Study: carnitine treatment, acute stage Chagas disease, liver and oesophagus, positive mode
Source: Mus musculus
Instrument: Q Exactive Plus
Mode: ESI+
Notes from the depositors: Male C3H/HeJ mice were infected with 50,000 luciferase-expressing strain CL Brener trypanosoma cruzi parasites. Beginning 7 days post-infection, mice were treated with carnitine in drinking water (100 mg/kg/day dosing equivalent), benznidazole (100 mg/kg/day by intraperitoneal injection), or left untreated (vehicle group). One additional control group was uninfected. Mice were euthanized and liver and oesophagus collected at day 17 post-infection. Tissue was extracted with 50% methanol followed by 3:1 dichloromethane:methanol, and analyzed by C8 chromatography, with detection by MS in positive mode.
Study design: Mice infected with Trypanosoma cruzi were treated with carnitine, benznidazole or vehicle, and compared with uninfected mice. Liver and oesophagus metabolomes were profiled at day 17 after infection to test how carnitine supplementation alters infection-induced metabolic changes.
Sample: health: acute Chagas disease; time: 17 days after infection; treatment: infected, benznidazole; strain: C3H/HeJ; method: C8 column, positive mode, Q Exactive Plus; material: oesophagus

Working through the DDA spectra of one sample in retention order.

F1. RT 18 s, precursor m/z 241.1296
strong:
104.1072; 109.0762 [C6H9N2+]; 241.1290 [C10H17N4O3+ (precursor)]
medium:
95.0607 [C5H7N2+]; 96.0685; 110.0715 [C5H8N3+]; 126.1026 [C6H12N3+]; 153.0656 [C7H9N2O2+ (loss of C3H8N2O)]; 166.0017; 170.0922 [C7H12N3O2+ (loss of C3H5NO)]; 184.0122
weak:
58.0658; 70.0657; 72.0813; 84.0811; 97.0765 [C5H9N2+]; 110.0795; 112.0871; 124.0869 [C6H10N3+]; 136.0867 [C7H10N3+]; 150.1024 [C8H12N3+ (loss of C2H5NO3)]; 156.0766; 168.1131 [C8H14N3O+ (loss of C2H3NO2)]; 180.1130 [C9H14N3O+ (loss of CH3NO2)]; 186.0094; 196.1096; 197.1400 [C9H17N4O+ (loss of CO2)]; 224.1033 [C10H14N3O3+ (loss of NH3)]
Interpretation: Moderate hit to Anserine, Cn1cncc1CC(NC(=O)CCN)C(=O)O; C10H16N4O3 as [M+H]+. The formula is firmer than the structure. (Organic acids and derivatives / Peptidomimetics)

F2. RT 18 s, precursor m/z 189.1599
strong:
72.0813 [C4H10N+]; 84.0812 [C5H10N+]; 130.0862 [C6H12NO2+ (loss of C3H9N)]; 184.0123
medium:
60.0814 [C3H10N+]; 70.0657 [C4H8N+]; 86.0968 [C5H12N+]; 88.0218; 100.0759 [C5H10NO+ (loss of C4H11NO)]; 105.9632; 166.0016; 185.0129; 186.0090; 189.1592 [C9H21N2O2+ (precursor)]
weak:
56.0502 [C3H6N+]; 60.0563; 74.0605 [C3H8NO+]; 74.0718; 84.0448 [C4H6NO+]; 116.0706 [C5H10NO2+ (loss of C4H11N)]; 118.0862 [C5H12NO2+ (loss of C4H9N)]; 126.0913 [C7H12NO+ (loss of C2H9NO)]; 129.1021 [C6H13N2O+ (loss of C3H8O)]; 144.1015 [C7H14NO2+ (loss of C2H7N)]; 144.1129; 147.0247; 171.1489 [C9H19N2O+ (loss of H2O)]; 181.9963
Interpretation: Ion formula C9H21N2O2+; adduct and structure open. Confidence 1.00.

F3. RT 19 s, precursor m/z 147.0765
strong:
84.0448 [C4H6NO+ (loss of CH5NO2)]; 130.0498 [C5H8NO3+ (loss of NH3)]
medium:
84.0812; 102.0552 [C4H8NO2+ (loss of CH3NO)]
weak:
56.0502 [C3H6N+ (loss of C2H5NO3)]; 60.0815; 72.0813; 85.0288 [C4H5O2+ (loss of CH6N2O)]; 85.0481; 85.0845; 87.0443; 101.0713 [C4H9N2O+ (loss of CH2O2)]; 112.1123; 130.0862; 131.0534; 147.0760 [C5H11N2O3+ (precursor)]
Interpretation: C5H10N2O3, seen as [M+H]+. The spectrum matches Glutamine, N=C(O)CCC(N)C(=O)O (MSI level 2). Compound class: Organic acids and derivatives > Carboxylic acids and derivatives.

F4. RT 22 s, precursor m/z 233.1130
strong:
60.0450 [C2H6NO+]; 70.0657 [C4H8N+]; 72.0813 [C4H10N+]; 76.0221; 84.0448 [C4H6NO+]; 84.0812 [C5H10N+]; 85.0288 [C4H5O2+]; 86.0968 [C5H12N+]; 118.0864 [C5H12NO2+]; 130.0499 [C5H8NO3+]; 156.0653 [C7H10NO3+ (loss of C2H7NO2)]; 172.9520; 193.9297
medium:
58.9957; 82.0656 [C5H8N+]; 110.0601 [C6H8NO+]; 129.1021 [C6H13N2O+]; 130.0864 [C6H12NO2+]; 142.0862 [C7H12NO2+ (loss of C2H5NO3)]; 154.9415; 170.0809 [C8H12NO3+ (loss of CH5NO2)]; 170.9135; 174.0193; 187.1076 [C8H15N2O3+ (loss of CH2O2)]; 188.9246; 191.0485; 211.9401; 231.1568
Interpretation: Ion formula C9H17N2O5+; adduct and structure open. Confidence 0.90.

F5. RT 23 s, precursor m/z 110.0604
strong:
110.0602 [C6H8NO+ (precursor)]
medium:
55.0550 [C4H7+ (loss of C2HNO)]; 67.0548 [C5H7+ (loss of HNCO)]; 68.0501 [C4H6N+ (loss of C2H2O)]; 81.0340 [C5H5O+ (loss of CH3N)]; 82.0656 [C5H8N+ (loss of CO)]; 83.0496 [C5H7O+ (loss of HCN)]; 83.0608; 105.0036
weak:
53.0393 [C4H5+ (loss of C2H3NO)]; 55.0186 [C3H3O+ (loss of C3H5N)]; 65.0392 [C5H5+ (loss of CH3NO)]; 67.0423; 68.9827; 70.0662; 80.0499 [C5H6N+ (loss of CH2O)]; 81.0704; 82.0530; 84.0812; 86.9931; 92.0168; 92.0498 [C6H6N+ (loss of H2O)]; 93.0451; 93.0703; 95.0243; 95.0606; 100.0246; 108.0447
Interpretation: Ion formula C6H8NO+; adduct and structure open. Confidence 1.00.

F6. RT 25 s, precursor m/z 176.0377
strong:
58.9957 [C2H3S+]; 70.0657 [C4H8N+]; 84.0448 [C4H6NO+ (loss of C2H4O2S)]; 86.0063 [C3H4NS+ (loss of C3H6O3)]; 112.0217 [C5H6NS+ (loss of CH2O2 + H2O)]; 130.0321 [C5H8NOS+ (loss of CH2O2)]; 176.0374 [C6H10NO3S+ (precursor)]
medium:
60.0563; 72.0450 [C3H6NO+]; 72.0813 [C4H10N+]; 86.9903 [C3H3OS+ (loss of C3H7NO2)]; 102.0375 [C4H8NS+ (loss of C2H2O3)]; 105.0007 [C3H5O2S+ (loss of C3H5NO)]; 113.0710; 116.0707 [C5H10NO2+ (loss of COS)]; 130.0974; 148.0424 [C5H10NO2S+ (loss of CO)]; 154.9416; 159.0763; 172.9522
weak:
85.0109 [C4H5S+ (loss of C2H5NO3)]; 88.0397 [C3H6NO2+ (loss of C3H4OS)]; 131.0166 [C5H7O2S+ (loss of CH3NO)]; 132.0114 [C4H6NO2S+ (loss of C2H4O)]; 136.9312; 149.0121; 158.0274 [C6H8NO2S+ (loss of H2O)]; 158.0923
Interpretation: Ion formula C6H10NO3S+; adduct and structure open. Likely class: Carboxylic acids and derivatives. Confidence 0.99.

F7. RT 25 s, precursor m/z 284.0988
strong:
152.0565 [C5H6N5O+]
medium:
153.0409 [C5H5N4O2+]
weak:
55.0549; 57.0705; 67.0548; 69.0704; 70.0657; 74.0605; 81.0702; 83.0859; 84.0450; 84.0812; 86.0065; 86.0967; 95.0856; 110.0349 [C4H4N3O+]; 110.0712; 120.9661; 128.0454 [C4H6N3O2+]; 130.0497; 135.0299; 137.0457; 151.0614; 153.0608; 172.9518; 185.0422; 246.9980; 265.0078
Interpretation: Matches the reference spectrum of Guanosine. Formula C10H13N5O5, ion [M+H]+, structure Nc1nc2c(ncn2C2OC(CO)C(O)C2O)c(=O)[nH]1. The isomer 9-pentofuranosyl-9H-purin-6-amine 1-oxide (N=c1c2ncn(C3OC(CO)C(O)C3O)c2ncn1O) fits about as well. Belongs to Purine nucleosides.

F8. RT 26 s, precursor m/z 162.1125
strong:
103.0392 [C4H7O3+ (loss of C3H9N)]; 162.1123 [C7H16NO3+ (precursor)]
medium:
60.0814 [C3H10N+]; 85.0288 [C4H5O2+ (loss of C3H11NO)]; 102.0916 [C5H12NO+ (loss of C2H4O2)]
weak:
55.0550 [C4H7+]; 56.0502 [C3H6N+]; 57.0341 [C3H5O+]; 58.0658 [C3H8N+]; 59.0498; 61.0848; 69.0339; 69.0705; 70.9167; 74.0606; 79.0545; 84.0448 [C4H6NO+ (loss of C3H10O2)]; 84.9600; 91.0545 [C7H7+ (loss of H9NO3)]; 98.0603; 101.0601 [C5H9O2+ (loss of C2H7NO)]; 102.0551 [C4H8NO2+ (loss of C3H8O)]; 104.0426; 116.0708 [C5H10NO2+ (loss of C2H6O)]; 118.0651; 120.0806; 130.0503; 160.1331
Interpretation: Ion formula C7H16NO3+; adduct and structure open. Confidence 1.00.

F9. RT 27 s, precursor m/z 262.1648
strong:
84.0812 [C5H10N+]; 85.0289 [C4H5O2+]; 262.1649 [C12H24NO5+ (precursor)]
medium:
60.0814 [C3H10N+]; 86.0968 [C5H12N+]; 98.9845; 132.0767; 142.0321; 145.0495 [C6H9O4+]
weak:
59.0498 [C3H7O+]; 67.0549 [C5H7+]; 70.0657 [C4H8N+]; 72.0813 [C4H10N+]; 81.0340 [C5H5O+]; 81.0703 [C6H9+]; 84.0448 [C4H6NO+]; 86.0322; 90.0553 [C3H8NO2+]; 95.0858 [C7H11+]; 109.0286 [C6H5O2+]; 109.1014; 129.1021; 144.1019 [C7H14NO2+]; 148.0604 [C5H10NO4+]; 200.1280 [C10H18NO3+ (loss of C2H6O2)]; 245.2259; 246.1331 [C11H20NO5+ (loss of CH4)]; 260.1964
Interpretation: [M+H]+ of CAR 5:0;O, C12H23NO5 (rule-based lipid annotation).

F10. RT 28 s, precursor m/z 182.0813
strong:
119.0492 [C8H7O+ (loss of CH5NO2)]; 123.0441 [C7H7O2+ (loss of C2H5NO)]; 136.0756 [C8H10NO+ (loss of CH2O2)]; 165.0545 [C9H9O3+ (loss of NH3)]
medium:
91.0546 [C7H7+ (loss of C2H5NO3)]; 95.0495 [C6H7O+ (loss of C3H5NO2)]; 113.9638; 137.0792; 147.0439 [C9H7O2+ (loss of H2O + NH3)]
weak:
55.0185; 56.9428; 72.9375; 86.0968; 92.0580; 109.0651; 120.0524; 121.0647; 124.0476; 131.9739; 141.9585; 148.0471; 159.0132; 166.0580; 182.0807 [C9H12NO3+ (precursor)]
Interpretation: Ion formula C9H12NO3+; adduct and structure open. Likely class: Carboxylic acids and derivatives. Confidence 1.00.

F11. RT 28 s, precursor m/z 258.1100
strong:
86.0968 [C5H12N+]; 104.1072 [C5H14NO+]
medium:
84.0812; 124.9998 [C2H6O4P+]; 132.1019; 184.0732 [C5H15NO4P+ (loss of C3H6O2)]; 258.1096 [C8H21NO6P+ (precursor)]
weak:
57.0706; 60.0814 [C3H10N+]; 69.0704; 70.0657; 71.0735; 72.0813; 81.0703; 84.0449; 87.1002; 98.9845 [H4O4P+]; 105.1105; 110.0713; 129.1022; 130.0498; 154.9417; 211.0139; 236.9406; 256.2627
Interpretation: [M+H]+ of Glycero-3-phosphocholine (C8H20NO6P); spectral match. C(COP(=O)([O-])OCC(O)CO)[N+](C)(C)C Stereochemistry is not determined. Belongs to Lipids and lipid-like molecules > Glycerophospholipids.

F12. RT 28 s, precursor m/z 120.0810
strong:
103.0545 [C8H7+ (loss of NH3)]; 120.0808 [C8H10N+ (precursor)]
medium:
72.0813; 93.0702 [C7H9+ (loss of HCN)]; 118.0864
weak:
53.0393; 55.0549 [C4H7+ (loss of C4H3N)]; 56.0502 [C3H6N+ (loss of C5H4)]; 58.0659; 59.0736; 73.0847; 74.0605; 91.0544 [C7H7+ (loss of CH3N)]; 94.0734; 95.0493; 102.0552; 104.0577; 105.0701; 118.0648
Interpretation: Ion formula C8H10N+; adduct and structure open. Confidence 0.96.

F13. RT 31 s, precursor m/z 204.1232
strong:
85.0288 [C4H5O2+]; 86.0968 [C5H12N+]; 158.1174 [C8H16NO2+ (loss of CH2O2)]; 204.1229 [C9H18NO4+ (precursor)]
medium:
60.0451 [C2H6NO+]; 60.0814 [C3H10N+]; 98.0967 [C6H12N+]; 112.1122 [C7H14N+ (loss of C2H4O4)]; 145.0495 [C6H9O4+ (loss of C3H9N)]
weak:
56.0502; 69.0704; 70.0656; 72.0813 [C4H10N+]; 84.0449 [C4H6NO+]; 84.0812 [C5H10N+]; 86.0321; 87.0999; 91.0547; 102.0552; 120.0810; 126.0548; 142.0323; 144.1018 [C7H14NO2+ (loss of C2H4O2)]; 156.9748; 159.1216; 179.9904; 181.9787; 199.9902
Interpretation: Ion formula C9H18NO4+; adduct and structure open. Confidence 1.00.

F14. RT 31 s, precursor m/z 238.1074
strong:
70.0657 [C4H8N+]; 84.0812 [C5H10N+]; 86.0968 [C5H12N+]; 89.0601 [C4H9O2+]; 120.0809 [C8H10N+]; 136.0756 [C8H10NO+]; 146.0599 [C9H8NO+ (loss of C3H8O3)]; 172.9523; 190.9249; 192.1017 [C11H14NO2+ (loss of CH2O2)]; 213.9408
medium:
55.0550 [C4H7+]; 57.0706 [C4H9+]; 67.0548 [C5H7+]; 69.0704 [C5H9+]; 72.0814 [C4H10N+]; 81.0704 [C6H9+]; 84.0448 [C4H6NO+]; 91.0546 [C7H7+]; 95.0859 [C7H11+]; 146.0964 [C10H12N+ (loss of C2H4O4)]; 154.9416; 188.9244; 192.0654 [C10H10NO3+ (loss of C2H6O)]; 195.9302; 215.9115; 215.9361; 238.1065 [C12H16NO4+ (precursor)]
Interpretation: C12H16NO4+; most likely C12H15NO4 as [M+H]+. No structure assigned. Likely class: Carboxylic acids and derivatives. Confidence 0.91.
Candidates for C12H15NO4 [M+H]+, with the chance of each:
3-(4-hydroxyphenyl)-2-(propanoylamino)propanoic acid, CCC(=O)NC(Cc1ccc(O)cc1)C(=O)O, p=0.18
other, p=0.82

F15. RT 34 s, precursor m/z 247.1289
strong:
72.0814 [C4H10N+]; 84.0449 [C4H6NO+]; 85.0288 [C4H5O2+]; 86.0969 [C5H12N+]; 118.0864 [C5H12NO2+]
medium:
55.0550 [C4H7+]; 67.0548 [C5H7+]; 69.0705 [C5H9+]; 70.0658 [C4H8N+]; 79.0548 [C6H7+]; 81.0703 [C6H9+]; 84.0812 [C5H10N+]; 87.0557 [C3H7N2O+]; 91.0547 [C7H7+]; 93.0703 [C7H9+]; 105.0702 [C8H9+]; 141.1022 [C7H13N2O+]; 166.0863 [C9H12NO2+ (loss of CH7NO3)]; 172.9524; 184.0966 [C9H14NO3+ (loss of CH5NO2)]; 187.1078 [C8H15N2O3+ (loss of C2H4O2)]; 212.0917 [C10H14NO4+ (loss of H2O + NH3)]; 224.9634; 228.1212; 228.9776; 229.1180 [C10H17N2O4+ (loss of H2O)]; 245.2259; 247.1304 [C10H19N2O5+ (precursor)]
Interpretation: C10H19N2O5+; most likely C10H18N2O5 as [M+H]+. No structure assigned. Likely class: Carboxylic acids and derivatives. Confidence 0.98.
Candidates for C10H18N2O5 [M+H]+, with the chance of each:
gamma-glutamylvaline, CC(C)C(NC(=O)CCC(N)C(=O)O)C(=O)O, p=0.25
2-amino-5-[[(1S)-1-carboxybutyl]amino]-5-oxopentanoic acid, CCCC(NC(=O)CCC(N)C(=O)O)C(=O)O, p=0.05
H-glu-val-oh, CC(C)C(NC(=O)C(N)CCC(=O)O)C(=O)O, p=0.05
other, p=0.65

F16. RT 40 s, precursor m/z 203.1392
strong:
60.0451 [C2H6NO+]; 85.0288 [C4H5O2+]; 86.0969 [C5H12N+]; 132.1019 [C6H14NO2+ (loss of C3H5NO)]; 158.1175 [C8H16NO2+ (loss of CH3NO)]
medium:
60.0815 [C3H10N+]; 70.0657 [C4H8N+]; 72.0813 [C4H10N+]; 84.0448 [C4H6NO+]; 84.0812 [C5H10N+]; 112.1123 [C7H14N+ (loss of C2H5NO3)]; 145.0496; 157.1333 [C8H17N2O+ (loss of CH2O2)]; 178.9690; 203.1378 [C9H19N2O3+ (precursor)]
weak:
55.0549 [C4H7+]; 56.0501 [C3H6N+]; 56.9655; 84.9602; 91.0546 [C7H7+]; 105.0702 [C8H9+ (loss of CH10N2O3)]; 120.0808 [C8H10N+ (loss of CH9NO3)]; 132.9696; 138.0550; 156.9748; 161.0022; 179.9914; 184.1330
Interpretation: Ion formula C9H19N2O3+; adduct and structure open. Confidence 0.96.

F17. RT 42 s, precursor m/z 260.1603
strong:
84.0448 [C4H6NO+]; 86.0968 [C5H12N+]; 98.9845; 243.1331
medium:
67.0548 [C5H7+]; 69.0705 [C5H9+]; 70.0657 [C4H8N+]; 72.0814 [C4H10N+]; 81.0340 [C5H5O+]; 83.0608 [C4H7N2+]; 84.0812 [C5H10N+]; 85.0288 [C4H5O2+]; 104.1075 [C5H14NO+]; 129.1022 [C6H13N2O+]; 132.1019 [C6H14NO2+]; 197.1284 [C10H17N2O2+ (loss of CH5NO2)]; 214.1433; 236.9411; 238.9349; 242.1497 [C11H20N3O3+ (loss of H2O)]
weak:
56.0502 [C3H6N+]; 56.9656; 88.0396 [C3H6NO2+]; 91.0546 [C7H7+]; 120.0807 [C8H10N+]; 127.0501 [C5H7N2O2+]; 143.1178 [C7H15N2O+]; 172.9521
Interpretation: C11H22N3O4+; most likely C11H21N3O4 as [M+H]+. No structure assigned. Likely class: Carboxylic acids and derivatives. Confidence 0.99.

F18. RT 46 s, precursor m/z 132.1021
strong:
86.0968 [C5H12N+ (loss of CH2O2)]
medium:
84.0448 [C4H6NO+ (loss of C2H8O)]; 90.0553 [C3H8NO2+ (loss of C3H6)]
weak:
56.9655; 69.0340; 69.0704 [C5H9+ (loss of CH5NO2)]; 84.0812; 85.0481; 87.1001; 89.9402; 99.0035; 122.0193; 132.1021 [C6H14NO2+ (precursor)]
Interpretation: C6H14NO2+; most likely C6H13NO2 as [M+H]+. No structure assigned. Likely class: Carboxylic acids and derivatives. Confidence 0.99.
Candidates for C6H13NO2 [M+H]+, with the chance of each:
Leucine, CC(C)CC(N)C(=O)O, p=0.23
Isoleucine, CCC(C)C(N)C(=O)O, p=0.05
other, p=0.72

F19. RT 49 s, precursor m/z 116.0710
strong:
70.0657 [C4H8N+ (loss of CH2O2)]; 72.0813 [C4H10N+ (loss of CO2)]
medium:
55.0550 [C4H7+ (loss of CH3NO2)]; 114.0663; 114.0915; 116.0707 [C5H10NO2+ (precursor)]
weak:
56.0501; 56.9655; 58.0658; 59.0498 [C3H7O+ (loss of C2H3NO)]; 59.0736; 68.0500; 69.0341; 69.0705; 71.0497; 71.0690; 72.0449; 74.9381; 79.0546; 86.0717; 87.0444 [C4H7O2+ (loss of CH3N)]; 96.0809; 114.0388; 114.0550
Interpretation: Ion formula C5H10NO2+; adduct and structure open. Likely class: Carboxylic acids and derivatives. Confidence 1.00.

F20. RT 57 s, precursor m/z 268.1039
strong:
136.0617 [C5H6N5+]
medium:
55.0549 [C4H7+]; 57.0706 [C4H9+]; 67.0548 [C5H7+]; 69.0704 [C5H9+]; 70.0658 [C4H8N+]; 71.0860 [C5H11+]; 79.0547 [C6H7+]; 81.0704 [C6H9+]; 83.0860 [C6H11+]; 84.0811 [C5H10N+]; 93.0703 [C7H9+]; 95.0859 [C7H11+]; 115.0864 [C5H11N2O+]; 137.0458 [C5H5N4O+]; 172.9524; 268.1028 [C10H14N5O4+ (precursor)]
weak:
72.0813 [C4H10N+]; 86.0969; 97.0651 [C6H9O+]; 97.1015 [C7H13+]; 107.0858; 109.1013; 110.0715 [C5H8N3+]; 129.1023; 130.0863 [C6H12NO2+]; 154.9419; 251.1999
Interpretation: Ion formula probably C10H14N5O4+. Confidence 0.72.
Candidates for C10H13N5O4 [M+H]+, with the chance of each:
Adenosine, Nc1ncnc2c1ncn2C1OC(CO)C(O)C1O, p=0.28
2-(hydroxymethyl)-5-(2-imino-1H-purin-9-yl)oxolane-3,4-diol, N=c1nc2c(c[nH]1)ncn2C1OC(CO)C(O)C1O, p=0.04
other, p=0.68
